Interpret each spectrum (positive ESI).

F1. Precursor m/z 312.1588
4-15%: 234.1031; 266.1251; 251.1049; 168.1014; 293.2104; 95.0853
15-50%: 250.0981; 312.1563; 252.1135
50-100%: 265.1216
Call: The ion is C19H22NO3+. tR 244 s.
Assigned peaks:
  95.0853 = C7H11+
  168.1014 = C9H14NO2+ (loss of C10H8O)
  234.1031 = C17H14O+•
  250.0981 = C17H14O2+•
  252.1135 = C17H16O2+•
  265.1216 = C18H17O2+ (loss of CH5NO)
  312.1563 = C19H22NO3+ (precursor)

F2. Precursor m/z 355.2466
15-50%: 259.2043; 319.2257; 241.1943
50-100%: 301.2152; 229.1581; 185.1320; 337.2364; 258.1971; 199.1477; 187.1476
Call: Likely formula C20H34O5 ([M+H]+, ion C20H35O5+). Class: Prenol lipids. tR 258 s.
Assigned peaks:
  185.1320 = C14H17+ (loss of C6H18O5)
  187.1476 = C14H19+ (loss of C6H16O5)
  241.1943 = C18H25+ (loss of C2H10O5)
  258.1971 = C18H26O+•
  259.2043 = C18H27O+ (loss of C2H8O4)
  301.2152 = C20H29O2+ (loss of 3 H2O)
  319.2257 = C20H31O3+ (loss of 2 H2O)
  337.2364 = C20H33O4+ (loss of H2O)

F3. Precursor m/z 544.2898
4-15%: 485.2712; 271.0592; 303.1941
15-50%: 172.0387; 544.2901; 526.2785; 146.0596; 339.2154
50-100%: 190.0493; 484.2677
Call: The ion is C30H42NO8+. tR 334 s.
Assigned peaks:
  146.0596 = C9H8NO+
  172.0387 = C10H6NO2+
  190.0493 = C10H8NO3+
  271.0592 = C15H11O5+
  303.1941 = C19H27O3+
  339.2154 = C19H31O5+
  484.2677 = C28H38NO6+ (loss of C2H4O2)
  526.2785 = C30H40NO7+ (loss of H2O)
  544.2901 = C30H42NO8+ (precursor)

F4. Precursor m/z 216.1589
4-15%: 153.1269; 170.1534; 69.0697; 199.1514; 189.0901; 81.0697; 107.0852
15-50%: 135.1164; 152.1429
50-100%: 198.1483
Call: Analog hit: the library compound | CCCC(C)CC(CN)CC(=O)O | [M+H]+ | delta +27.9949 | +CO. Ion C11H22NO3+, neutral C11H21NO3. The formula is firmer than the structure. tR 227 s.
Assigned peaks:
  69.0697 = C5H9+ (loss of C6H13NO3)
  81.0697 = C6H9+ (loss of C5H13NO3)
  107.0852 = C8H11+ (loss of C3H11NO3)
  135.1164 = C10H15+ (loss of CH7NO3)
  152.1429 = C10H18N+ (loss of CH2O2 + H2O)
  153.1269 = C10H17O+ (loss of CH5NO2)
  170.1534 = C10H20NO+ (loss of CH2O2)
  198.1483 = C11H20NO2+ (loss of H2O)

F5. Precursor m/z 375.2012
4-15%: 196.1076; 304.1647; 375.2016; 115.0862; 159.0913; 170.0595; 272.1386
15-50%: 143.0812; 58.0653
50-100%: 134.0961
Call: Likely formula C19H26N4O4 ([M+H]+, ion C19H27N4O4+). Class: Carboxylic acids and derivatives. tR 210 s.
Assigned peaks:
  58.0653 = C3H8N+
  115.0862 = C5H11N2O+
  134.0961 = C9H12N+
  143.0812 = C6H11N2O2+
  159.0913 = C10H11N2+
  170.0595 = C11H8NO+
  196.1076 = C9H14N3O2+ (loss of C10H13NO2)
  272.1386 = C15H18N3O2+ (loss of C4H9NO2)
  304.1647 = C16H22N3O3+ (loss of C3H5NO)
  375.2016 = C19H27N4O4+ (precursor)

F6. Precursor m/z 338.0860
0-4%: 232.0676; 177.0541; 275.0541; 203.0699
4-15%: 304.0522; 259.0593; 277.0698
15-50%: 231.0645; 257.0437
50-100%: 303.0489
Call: The ion is C15H16NO8+. tR 212 s.
Assigned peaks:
  231.0645 = C13H11O4+ (loss of C2H5NO4)
  257.0437 = C14H9O5+ (loss of CH7NO3)
  259.0593 = C14H11O5+ (loss of CH5NO3)
  277.0698 = C14H13O6+ (loss of CH3NO2)
  303.0489 = C15H11O7+ (loss of H2O + NH3)

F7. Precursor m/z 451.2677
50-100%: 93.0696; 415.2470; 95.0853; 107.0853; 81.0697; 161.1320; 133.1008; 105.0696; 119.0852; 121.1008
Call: Likely formula C25H38O7 ([M+H]+, ion C25H39O7+). tR 269 s.
Assigned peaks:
  81.0697 = C6H9+
  93.0696 = C7H9+
  95.0853 = C7H11+
  105.0696 = C8H9+
  107.0853 = C8H11+
  119.0852 = C9H11+
  133.1008 = C10H13+
  161.1320 = C12H17+
  415.2470 = C25H35O5+ (loss of 2 H2O)

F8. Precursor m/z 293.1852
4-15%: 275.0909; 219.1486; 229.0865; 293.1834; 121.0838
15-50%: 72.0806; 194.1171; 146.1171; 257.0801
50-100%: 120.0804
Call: Likely formula C16H24N2O3 ([M+H]+, ion C16H25N2O3+). tR 219 s.
Structure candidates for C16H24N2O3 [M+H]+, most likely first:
  CCOC(=O)C(Cc1ccccc1)NC(=O)C(N)C(C)C: 0.15
  other: 0.85
Assigned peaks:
  72.0806 = C4H10N+
  120.0804 = C8H10N+ (loss of C8H15NO3)
  146.1171 = C7H16NO2+ (loss of C9H9NO)
  194.1171 = C11H16NO2+ (loss of C5H9NO)
  219.1486 = C13H19N2O+ (loss of C3H6O2)
  293.1834 = C16H25N2O3+ (precursor)

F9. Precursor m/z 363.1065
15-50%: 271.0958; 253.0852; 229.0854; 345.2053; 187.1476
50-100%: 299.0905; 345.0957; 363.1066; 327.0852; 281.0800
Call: Likely formula C18H18O8 ([M+H]+, ion C18H19O8+). tR 253 s.
Assigned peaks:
  229.0854 = C14H13O3+ (loss of C4H6O5)
  253.0852 = C16H13O3+ (loss of C2H6O5)
  271.0958 = C16H15O4+ (loss of C2H4O4)
  281.0800 = C17H13O4+ (loss of CH6O4)
  299.0905 = C17H15O5+ (loss of CH2O2 + H2O)
  327.0852 = C18H15O6+ (loss of 2 H2O)
  345.0957 = C18H17O7+ (loss of H2O)
  363.1066 = C18H19O8+ (precursor)

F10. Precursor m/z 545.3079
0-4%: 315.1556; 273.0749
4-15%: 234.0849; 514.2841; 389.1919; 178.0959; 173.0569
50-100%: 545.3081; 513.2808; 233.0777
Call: Likely formula C29H46O8 ([M+Na]+, ion C29H46NaO8+). tR 326 s.
Assigned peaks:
  173.0569 = C9H10NaO2+
  233.0777 = C11H14NaO4+
  234.0849 = C11H15NaO4+•
  273.0749 = C15H13O5+
  315.1556 = C17H24NaO4+
  389.1919 = C20H30NaO6+ (loss of C9H16O2)
  513.2808 = C28H42NaO7+ (loss of CH4O)
  545.3081 = C29H46NaO8+ (precursor)

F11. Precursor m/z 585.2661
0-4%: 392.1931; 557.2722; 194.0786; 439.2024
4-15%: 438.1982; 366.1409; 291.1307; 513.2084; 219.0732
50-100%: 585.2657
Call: Likely formula C31H38N4O6 ([M+Na]+, ion C31H38N4NaO6+). tR 344 s.
Assigned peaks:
  194.0786 = C8H13NNaO3+
  219.0732 = C9H12N2NaO3+
  291.1307 = C13H20N2NaO4+
  366.1409 = C18H21N3NaO4+
  392.1931 = C21H27N3NaO3+ (loss of C10H11NO3)
  438.1982 = C22H29N3NaO5+ (loss of C9H9NO)
  513.2084 = C27H30N4NaO5+ (loss of C4H8O)
  557.2722 = C30H38N4NaO5+ (loss of CO)
  585.2657 = C31H38N4NaO6+ (precursor)

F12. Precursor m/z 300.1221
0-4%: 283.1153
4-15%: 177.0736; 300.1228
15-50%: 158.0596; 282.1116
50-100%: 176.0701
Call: Likely formula C17H17NO4 ([M+H]+, ion C17H18NO4+). tR 288 s.
Assigned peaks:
  158.0596 = C10H8NO+ (loss of C7H10O3)
  176.0701 = C10H10NO2+ (loss of C7H8O2)
  282.1116 = C17H16NO3+ (loss of H2O)
  300.1228 = C17H18NO4+ (precursor)

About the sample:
Organism or sample type: Alternaria
Mass spectrometer: Q Exactive
This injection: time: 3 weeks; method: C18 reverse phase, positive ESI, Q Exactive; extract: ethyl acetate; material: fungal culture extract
Project: Chemical and Genetic Fungal Diversity
